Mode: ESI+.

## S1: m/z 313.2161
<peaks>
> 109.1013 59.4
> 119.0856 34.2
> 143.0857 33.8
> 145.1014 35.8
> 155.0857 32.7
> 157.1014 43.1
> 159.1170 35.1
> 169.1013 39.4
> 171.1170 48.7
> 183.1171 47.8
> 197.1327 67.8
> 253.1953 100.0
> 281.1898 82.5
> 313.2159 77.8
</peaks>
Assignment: Ion formula C21H29O2+; adduct and structure open. Confidence 1.00. Elutes at 622 s.
Annotated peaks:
- 109.1013 = C8H13+
- 119.0856 = C9H11+
- 143.0857 = C11H11+
- 155.0857 = C12H11+
- 157.1014 = C12H13+
- 159.1170 = C12H15+
- 169.1013 = C13H13+
- 171.1170 = C13H15+
- 183.1171 = C14H15+
- 197.1327 = C15H17+
- 253.1953 = C19H25+
- 281.1898 = C20H25O+
- 313.2159 = C21H29O2+ precursor

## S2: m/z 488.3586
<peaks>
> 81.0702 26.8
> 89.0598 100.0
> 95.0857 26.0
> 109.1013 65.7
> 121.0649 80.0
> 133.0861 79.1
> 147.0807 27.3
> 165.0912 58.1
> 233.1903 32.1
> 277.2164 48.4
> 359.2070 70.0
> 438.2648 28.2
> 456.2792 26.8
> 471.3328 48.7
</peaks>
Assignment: Likely formula C26H46O7 ([M+NH4]+, ion C26H50NO7+). Confidence 0.95. Elutes at 626 s.
Chance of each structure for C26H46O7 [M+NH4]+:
- CC(C)(C)CC(C)(C)c1ccc(OCCOCCOCCOCCOCCOCCO)cc1, p=51%
- other, p=49%
Annotated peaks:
- 81.0702 = C6H9+
- 95.0857 = C7H11+
- 109.1013 = C8H13+
- 121.0649 = C8H9O+
- 147.0807 = C10H11O+
- 165.0912 = C10H13O2+
- 233.1903 = C16H25O+
- 359.2070 = C18H31O7+
- 471.3328 = C26H47O7+

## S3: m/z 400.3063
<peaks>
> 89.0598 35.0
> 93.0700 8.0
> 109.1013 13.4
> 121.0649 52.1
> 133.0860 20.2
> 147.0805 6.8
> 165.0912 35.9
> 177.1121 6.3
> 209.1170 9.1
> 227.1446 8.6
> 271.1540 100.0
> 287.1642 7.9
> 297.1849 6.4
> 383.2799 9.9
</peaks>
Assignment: Ion formula C22H42NO5+; adduct and structure open. Confidence 1.00. Elutes at 626 s.
Annotated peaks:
- 93.0700 = C7H9+
- 109.1013 = C8H13+
- 121.0649 = C8H9O+
- 147.0805 = C10H11O+
- 165.0912 = C10H13O2+
- 209.1170 = C12H17O3+
- 271.1540 = C14H23O5+
- 383.2799 = C22H39O5+

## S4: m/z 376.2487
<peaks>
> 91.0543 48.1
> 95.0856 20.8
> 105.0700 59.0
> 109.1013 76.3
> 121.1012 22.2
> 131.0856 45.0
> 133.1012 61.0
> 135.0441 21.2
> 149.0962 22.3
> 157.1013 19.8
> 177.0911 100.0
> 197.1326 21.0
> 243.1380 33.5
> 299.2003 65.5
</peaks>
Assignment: Likely formula C22H30O4 ([M+NH4]+, ion C22H34NO4+). Confidence 0.97. Elutes at 627 s.
Annotated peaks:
- 91.0543 = C7H7+
- 95.0856 = C7H11+
- 105.0700 = C8H9+
- 109.1013 = C8H13+
- 121.1012 = C9H13+
- 133.1012 = C10H13+
- 135.0441 = C8H7O2+
- 149.0962 = C10H13O+
- 157.1013 = C12H13+
- 177.0911 = C11H13O2+
- 197.1326 = C15H17+
- 243.1380 = C16H19O2+
- 299.2003 = C20H27O2+

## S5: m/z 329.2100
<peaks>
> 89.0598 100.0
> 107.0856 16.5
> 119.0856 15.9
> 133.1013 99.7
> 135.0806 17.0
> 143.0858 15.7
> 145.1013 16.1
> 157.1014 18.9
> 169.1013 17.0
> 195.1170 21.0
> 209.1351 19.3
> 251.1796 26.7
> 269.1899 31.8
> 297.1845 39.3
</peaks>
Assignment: Ion formula C21H29O3+; adduct and structure open. Confidence 1.00. Elutes at 633 s.
Annotated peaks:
- 107.0856 = C8H11+
- 119.0856 = C9H11+
- 133.1013 = C10H13+
- 135.0806 = C9H11O+
- 143.0858 = C11H11+
- 157.1014 = C12H13+
- 169.1013 = C13H13+
- 195.1170 = C15H15+
- 251.1796 = C19H23+
- 269.1899 = C19H25O+
- 297.1845 = C20H25O2+

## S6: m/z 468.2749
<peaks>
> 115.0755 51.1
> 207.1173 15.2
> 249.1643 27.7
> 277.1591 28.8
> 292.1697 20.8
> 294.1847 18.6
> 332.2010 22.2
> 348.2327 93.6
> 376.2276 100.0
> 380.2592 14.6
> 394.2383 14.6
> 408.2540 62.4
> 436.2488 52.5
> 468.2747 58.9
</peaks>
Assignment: Ion formula C28H38NO5+; adduct and structure open. Confidence 1.00. Elutes at 634 s.
Annotated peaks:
- 115.0755 = C6H11O2+
- 207.1173 = C16H15+
- 249.1643 = C19H21+
- 277.1591 = C20H21O+
- 292.1697 = C20H22NO+
- 294.1847 = C20H24NO+
- 332.2010 = C23H26NO+
- 348.2327 = C24H30NO+
- 376.2276 = C25H30NO2+
- 380.2592 = C25H34NO2+
- 394.2383 = C25H32NO3+
- 408.2540 = C26H34NO3+
- 436.2488 = C27H34NO4+
- 468.2747 = C28H38NO5+ precursor

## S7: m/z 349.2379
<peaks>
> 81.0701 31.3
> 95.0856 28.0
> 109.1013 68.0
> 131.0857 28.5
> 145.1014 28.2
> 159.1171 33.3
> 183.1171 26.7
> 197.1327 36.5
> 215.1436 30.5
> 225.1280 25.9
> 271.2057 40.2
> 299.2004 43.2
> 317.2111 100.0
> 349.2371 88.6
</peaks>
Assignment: Ion formula C21H33O4+; adduct and structure open. Confidence 1.00. Elutes at 635 s.
Annotated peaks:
- 81.0701 = C6H9+
- 95.0856 = C7H11+
- 109.1013 = C8H13+
- 159.1171 = C12H15+
- 183.1171 = C14H15+
- 215.1436 = C15H19O+
- 271.2057 = C19H27O+
- 299.2004 = C20H27O2+
- 317.2111 = C20H29O3+
- 349.2371 = C21H33O4+ precursor

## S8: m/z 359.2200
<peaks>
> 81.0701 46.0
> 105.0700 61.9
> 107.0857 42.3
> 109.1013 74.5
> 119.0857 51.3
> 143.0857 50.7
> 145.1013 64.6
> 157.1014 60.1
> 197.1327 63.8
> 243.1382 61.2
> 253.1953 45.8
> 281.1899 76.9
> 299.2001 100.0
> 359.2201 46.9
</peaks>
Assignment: Formula C20H32O4 ([M+Na]+), rings plus double bonds: 5. No structure assigned. Elutes at 636 s.
Annotated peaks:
- 81.0701 = C6H9+
- 105.0700 = C8H9+
- 107.0857 = C8H11+
- 109.1013 = C8H13+
- 119.0857 = C9H11+
- 143.0857 = C11H11+
- 157.1014 = C12H13+
- 197.1327 = C15H17+
- 253.1953 = C19H25+
- 281.1899 = C20H25O+
- 299.2001 = C20H27O2+
- 359.2201 = C20H32NaO4+ precursor

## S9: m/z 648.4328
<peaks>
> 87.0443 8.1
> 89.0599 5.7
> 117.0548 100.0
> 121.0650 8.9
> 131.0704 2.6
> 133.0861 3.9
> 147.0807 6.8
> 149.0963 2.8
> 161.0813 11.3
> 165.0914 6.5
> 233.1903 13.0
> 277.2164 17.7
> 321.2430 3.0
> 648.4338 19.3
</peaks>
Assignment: Likely formula C33H58O11 ([M+NH4]+, ion C33H62NO11+). Confidence 0.98. Elutes at 639 s.
Chance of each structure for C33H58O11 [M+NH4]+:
- COC(=O)COCCOCCOCCOCCOCCOCCOCCOCCOc1ccc(C(C)(C)CC(C)(C)C)cc1 (in silico), p=19%
- CCCCCCCCc1ccc(OCCOCCOCCOCCOCCOCCOCCOCCOCC(=O)OC)cc1, p=4%
- other, p=77%
Annotated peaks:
- 87.0443 = C4H7O2+
- 89.0599 = C4H9O2+
- 117.0548 = C5H9O3+
- 121.0650 = C8H9O+
- 147.0807 = C10H11O+
- 161.0813 = C7H13O4+
- 165.0914 = C10H13O2+
- 233.1903 = C16H25O+
- 277.2164 = C18H29O2+
- 648.4338 = C33H62NO11+ precursor

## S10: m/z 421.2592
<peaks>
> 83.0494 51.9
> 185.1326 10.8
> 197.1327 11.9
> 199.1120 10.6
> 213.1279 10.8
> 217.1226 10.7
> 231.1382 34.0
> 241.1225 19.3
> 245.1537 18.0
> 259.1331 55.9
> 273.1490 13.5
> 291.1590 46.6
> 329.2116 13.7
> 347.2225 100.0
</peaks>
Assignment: Ion formula C24H37O6+; adduct and structure open. Confidence 0.98. Elutes at 645 s.
Annotated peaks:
- 83.0494 = C5H7O+
- 185.1326 = C14H17+
- 197.1327 = C15H17+
- 199.1120 = C14H15O+
- 213.1279 = C15H17O+
- 217.1226 = C14H17O2+
- 231.1382 = C15H19O2+
- 245.1537 = C16H21O2+
- 259.1331 = C16H19O3+
- 273.1490 = C17H21O3+
- 291.1590 = C17H23O4+
- 329.2116 = C21H29O3+
- 347.2225 = C21H31O4+

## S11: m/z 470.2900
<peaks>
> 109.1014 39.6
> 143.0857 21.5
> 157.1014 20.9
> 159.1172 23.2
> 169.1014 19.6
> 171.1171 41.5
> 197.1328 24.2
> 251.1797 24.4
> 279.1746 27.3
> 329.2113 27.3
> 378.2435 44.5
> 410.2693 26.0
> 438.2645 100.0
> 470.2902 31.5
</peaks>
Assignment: Ion formula C28H40NO5+; adduct and structure open. Confidence 1.00. Elutes at 647 s.
Annotated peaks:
- 109.1014 = C8H13+
- 143.0857 = C11H11+
- 157.1014 = C12H13+
- 159.1172 = C12H15+
- 169.1014 = C13H13+
- 171.1171 = C13H15+
- 197.1328 = C15H17+
- 251.1797 = C19H23+
- 279.1746 = C20H23O+
- 329.2113 = C21H29O3+
- 378.2435 = C25H32NO2+
- 410.2693 = C26H36NO3+
- 438.2645 = C27H36NO4+
- 470.2902 = C28H40NO5+ precursor

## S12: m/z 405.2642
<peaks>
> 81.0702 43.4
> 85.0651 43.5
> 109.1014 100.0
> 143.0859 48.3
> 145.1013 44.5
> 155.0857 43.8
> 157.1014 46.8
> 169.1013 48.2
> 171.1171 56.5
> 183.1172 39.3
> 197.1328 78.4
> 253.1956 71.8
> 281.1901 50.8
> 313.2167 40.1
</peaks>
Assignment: Ion formula C24H37O5+; adduct and structure open. Confidence 0.99. Elutes at 649 s.
Annotated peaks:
- 81.0702 = C6H9+
- 85.0651 = C5H9O+
- 109.1014 = C8H13+
- 143.0859 = C11H11+
- 155.0857 = C12H11+
- 157.1014 = C12H13+
- 169.1013 = C13H13+
- 171.1171 = C13H15+
- 183.1172 = C14H15+
- 197.1328 = C15H17+
- 253.1956 = C19H25+
- 313.2167 = C21H29O2+

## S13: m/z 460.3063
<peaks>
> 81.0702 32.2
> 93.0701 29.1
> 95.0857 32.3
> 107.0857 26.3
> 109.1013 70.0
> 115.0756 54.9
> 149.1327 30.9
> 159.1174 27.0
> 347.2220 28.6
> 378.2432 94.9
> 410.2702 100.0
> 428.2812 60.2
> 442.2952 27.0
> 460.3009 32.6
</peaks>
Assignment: Ion formula C27H42NO5+; adduct and structure open. Confidence 1.00. Elutes at 649 s.
Annotated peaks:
- 81.0702 = C6H9+
- 93.0701 = C7H9+
- 95.0857 = C7H11+
- 107.0857 = C8H11+
- 109.1013 = C8H13+
- 115.0756 = C6H11O2+
- 149.1327 = C11H17+
- 159.1174 = C12H15+
- 347.2220 = C21H31O4+
- 378.2432 = C25H32NO2+
- 410.2702 = C26H36NO3+
- 428.2812 = C26H38NO4+
- 442.2952 = C27H40NO4+
- 460.3009 = C27H42NO5+ precursor

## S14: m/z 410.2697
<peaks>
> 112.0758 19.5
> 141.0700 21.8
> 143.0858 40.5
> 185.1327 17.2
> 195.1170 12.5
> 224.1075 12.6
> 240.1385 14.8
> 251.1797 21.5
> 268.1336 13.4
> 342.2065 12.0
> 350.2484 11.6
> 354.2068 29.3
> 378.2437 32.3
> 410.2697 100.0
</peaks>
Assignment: Tentative composition C26H36NO3+. Confidence 0.84. Elutes at 652 s.
Annotated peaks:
- 112.0758 = C6H10NO+
- 141.0700 = C11H9+
- 143.0858 = C11H11+
- 185.1327 = C14H17+
- 195.1170 = C15H15+
- 224.1075 = C15H14NO+
- 240.1385 = C16H18NO+
- 251.1797 = C19H23+
- 268.1336 = C17H18NO2+
- 342.2065 = C21H28NO3+
- 350.2484 = C24H32NO+
- 354.2068 = C22H28NO3+
- 378.2437 = C25H32NO2+
- 410.2697 = C26H36NO3+ precursor

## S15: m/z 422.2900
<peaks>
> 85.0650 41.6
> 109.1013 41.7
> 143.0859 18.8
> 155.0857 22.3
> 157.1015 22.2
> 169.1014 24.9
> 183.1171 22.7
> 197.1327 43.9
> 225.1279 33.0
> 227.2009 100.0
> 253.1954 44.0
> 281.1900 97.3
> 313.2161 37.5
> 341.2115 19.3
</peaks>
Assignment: Likely formula C24H36O5 ([M+NH4]+, ion C24H40NO5+). Confidence 0.98. Elutes at 655 s.
Annotated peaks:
- 85.0650 = C5H9O+
- 109.1013 = C8H13+
- 143.0859 = C11H11+
- 155.0857 = C12H11+
- 157.1015 = C12H13+
- 169.1014 = C13H13+
- 183.1171 = C14H15+
- 197.1327 = C15H17+
- 225.1279 = C16H17O+
- 227.2009 = C14H27O2+
- 313.2161 = C21H29O2+
- 341.2115 = C22H29O3+

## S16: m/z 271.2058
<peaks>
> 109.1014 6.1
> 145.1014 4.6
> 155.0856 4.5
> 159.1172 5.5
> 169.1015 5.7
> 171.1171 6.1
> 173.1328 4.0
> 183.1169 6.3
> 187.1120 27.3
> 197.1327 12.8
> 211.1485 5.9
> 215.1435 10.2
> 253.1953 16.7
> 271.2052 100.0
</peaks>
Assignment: Ion formula C19H27O+; adduct and structure open. Confidence 1.00. Elutes at 658 s.
Annotated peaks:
- 109.1014 = C8H13+
- 155.0856 = C12H11+
- 159.1172 = C12H15+
- 169.1015 = C13H13+
- 171.1171 = C13H15+
- 173.1328 = C13H17+
- 183.1169 = C14H15+
- 187.1120 = C13H15O+
- 197.1327 = C15H17+
- 211.1485 = C16H19+
- 215.1435 = C15H19O+
- 253.1953 = C19H25+
- 271.2052 = C19H27O+ precursor

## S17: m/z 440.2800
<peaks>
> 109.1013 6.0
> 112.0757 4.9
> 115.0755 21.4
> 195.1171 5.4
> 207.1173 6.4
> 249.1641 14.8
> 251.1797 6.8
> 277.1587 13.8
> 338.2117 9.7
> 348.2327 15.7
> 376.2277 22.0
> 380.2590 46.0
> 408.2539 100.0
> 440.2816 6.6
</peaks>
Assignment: Ion formula C27H38NO4+; adduct and structure open. Confidence 1.00. Elutes at 659 s.
Annotated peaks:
- 109.1013 = C8H13+
- 112.0757 = C6H10NO+
- 115.0755 = C6H11O2+
- 195.1171 = C15H15+
- 207.1173 = C16H15+
- 249.1641 = C19H21+
- 251.1797 = C19H23+
- 277.1587 = C20H21O+
- 338.2117 = C22H28NO2+
- 348.2327 = C24H30NO+
- 376.2277 = C25H30NO2+
- 380.2590 = C25H34NO2+
- 408.2539 = C26H34NO3+
- 440.2816 = C27H38NO4+ precursor

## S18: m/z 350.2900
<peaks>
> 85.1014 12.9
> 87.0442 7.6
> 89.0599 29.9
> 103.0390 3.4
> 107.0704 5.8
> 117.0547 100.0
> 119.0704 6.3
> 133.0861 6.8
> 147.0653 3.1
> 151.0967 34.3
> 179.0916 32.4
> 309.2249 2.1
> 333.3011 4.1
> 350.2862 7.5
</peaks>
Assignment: Likely formula C18H36O5 ([M+NH4]+, ion C18H40NO5+). Confidence 0.97. Elutes at 660 s.
Chance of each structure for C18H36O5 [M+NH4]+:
- CCCCCCCCCCCOCCOCCOCC(=O)OC (in silico), p=8%
- CCCCCCCCCCCOCCOCCOCCOC=O (in silico), p=4%
- other, p=88%
Annotated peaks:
- 85.1014 = C6H13+
- 87.0442 = C4H7O2+
- 107.0704 = C4H11O3+
- 117.0547 = C5H9O3+
- 119.0704 = C5H11O3+
- 151.0967 = C6H15O4+
- 179.0916 = C7H15O5+

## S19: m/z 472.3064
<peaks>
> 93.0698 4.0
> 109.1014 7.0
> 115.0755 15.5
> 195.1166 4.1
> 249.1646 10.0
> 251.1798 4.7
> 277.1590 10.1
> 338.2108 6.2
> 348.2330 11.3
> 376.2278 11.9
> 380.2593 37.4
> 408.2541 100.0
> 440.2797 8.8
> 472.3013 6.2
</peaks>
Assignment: Ion formula C28H42NO5+; adduct and structure open. Confidence 0.96. Elutes at 660 s.
Annotated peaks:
- 93.0698 = C7H9+
- 109.1014 = C8H13+
- 115.0755 = C6H11O2+
- 195.1166 = C15H15+
- 249.1646 = C19H21+
- 251.1798 = C19H23+
- 338.2108 = C22H28NO2+
- 376.2278 = C25H30NO2+
- 380.2593 = C25H34NO2+
- 408.2541 = C26H34NO3+
- 440.2797 = C27H38NO4+
- 472.3013 = C28H42NO5+ precursor

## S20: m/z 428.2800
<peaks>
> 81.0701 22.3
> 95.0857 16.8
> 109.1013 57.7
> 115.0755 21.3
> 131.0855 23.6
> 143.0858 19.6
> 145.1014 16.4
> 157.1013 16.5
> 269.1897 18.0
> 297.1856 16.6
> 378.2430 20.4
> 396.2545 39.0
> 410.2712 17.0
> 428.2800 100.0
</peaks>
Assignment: Ion formula C26H38NO4+; adduct and structure open. Confidence 0.95. Elutes at 662 s.
Annotated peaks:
- 81.0701 = C6H9+
- 95.0857 = C7H11+
- 109.1013 = C8H13+
- 115.0755 = C6H11O2+
- 143.0858 = C11H11+
- 157.1013 = C12H13+
- 269.1897 = C19H25O+
- 297.1856 = C20H25O2+
- 378.2430 = C25H32NO2+
- 396.2545 = C25H34NO3+
- 428.2800 = C26H38NO4+ precursor

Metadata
Source given for the study: environmental samples
Acquired on: Q Exactive
Study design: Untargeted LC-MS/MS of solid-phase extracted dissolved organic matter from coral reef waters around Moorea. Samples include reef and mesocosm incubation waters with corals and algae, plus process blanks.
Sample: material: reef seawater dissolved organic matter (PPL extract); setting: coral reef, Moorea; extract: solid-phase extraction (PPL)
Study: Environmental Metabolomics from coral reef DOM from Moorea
